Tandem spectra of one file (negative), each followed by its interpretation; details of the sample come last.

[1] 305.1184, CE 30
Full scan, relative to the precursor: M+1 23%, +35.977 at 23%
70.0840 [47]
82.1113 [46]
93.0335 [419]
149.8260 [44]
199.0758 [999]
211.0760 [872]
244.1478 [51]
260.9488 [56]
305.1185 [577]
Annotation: Composition C20H17O3-; not identified further. (p = 0.99). Retention time: 66 s.
Peak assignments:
- m/z 93.0335 C6H5O-
- m/z 199.0758 C13H11O2-
- m/z 211.0760 C14H11O2-
- m/z 305.1185 C20H17O3- (precursor)

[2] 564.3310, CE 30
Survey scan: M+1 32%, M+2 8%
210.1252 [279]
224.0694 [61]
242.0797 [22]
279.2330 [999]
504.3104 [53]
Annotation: Lipid: LPC 18:2 (C26H50NO7P, [M+HCOO]-). Retention time: 120 s.
Peak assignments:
- m/z 210.1252 C8H21NO3P-
- m/z 224.0694 C7H15NO5P-
- m/z 279.2330 C18H31O2-

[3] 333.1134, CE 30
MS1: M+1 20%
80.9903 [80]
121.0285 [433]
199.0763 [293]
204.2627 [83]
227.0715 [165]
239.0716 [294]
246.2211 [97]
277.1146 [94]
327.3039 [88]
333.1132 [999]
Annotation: Composition C21H17O4-; not identified further. (p = 0.90). Retention time: 56 s.
Peak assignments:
- m/z 121.0285 C7H5O2-
- m/z 199.0763 C13H11O2-
- m/z 227.0715 C14H11O3-
- m/z 239.0716 C15H11O3-
- m/z 333.1132 C21H17O4- (precursor)

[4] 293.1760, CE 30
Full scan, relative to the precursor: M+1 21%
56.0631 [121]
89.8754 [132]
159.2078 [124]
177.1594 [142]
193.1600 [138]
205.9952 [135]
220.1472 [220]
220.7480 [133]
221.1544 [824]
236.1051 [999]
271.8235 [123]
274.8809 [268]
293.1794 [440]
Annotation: C17H25O4-; most likely C17H26O4 as [M-H]-. No structure assigned. (p = 0.95). Retention time: 221 s.
Peak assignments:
- m/z 193.1600 C13H21O-
- m/z 220.1472 C14H20O2-•
- m/z 221.1544 C14H21O2-
- m/z 236.1051 C13H16O4-•
Candidates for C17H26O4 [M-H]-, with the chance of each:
- CC(C)(C)C1=CC(O)(CCC(=O)O)C=C(C(C)(C)C)C1=O (0.05)
- CCOC(=O)C1=CC(O)(C(C)(C)C)C(=O)C(C(C)(C)C)=C1 (0.04)
- CCOC(=O)c1cc(O)c(C(C)(C)C)c(C(C)(C)C)c1O (in silico) (0.04)
- something else (0.87)

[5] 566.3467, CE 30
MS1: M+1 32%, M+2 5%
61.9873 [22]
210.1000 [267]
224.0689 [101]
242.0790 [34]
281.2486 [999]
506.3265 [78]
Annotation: Level 3: LPC 18:1 | C26H52NO7P | [M+HCOO]-. Retention time: 168 s.
Peak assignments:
- m/z 224.0689 C7H15NO5P-
- m/z 281.2486 C18H33O2-

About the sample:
Mass spectrometer: Thermo Q Exactive HF-X Orbitrap
Study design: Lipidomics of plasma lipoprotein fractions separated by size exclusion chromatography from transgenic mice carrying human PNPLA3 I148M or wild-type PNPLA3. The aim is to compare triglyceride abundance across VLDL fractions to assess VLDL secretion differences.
Run type: pooled QC
Method: reversed phase C30, polarity switching
Run details: chromatography: Reversed phase; Thermo Accucore C30 (150 x 2.1 mm, 2.6 µm); sec fraction: QC Pool; material: Blood (plasma)
Data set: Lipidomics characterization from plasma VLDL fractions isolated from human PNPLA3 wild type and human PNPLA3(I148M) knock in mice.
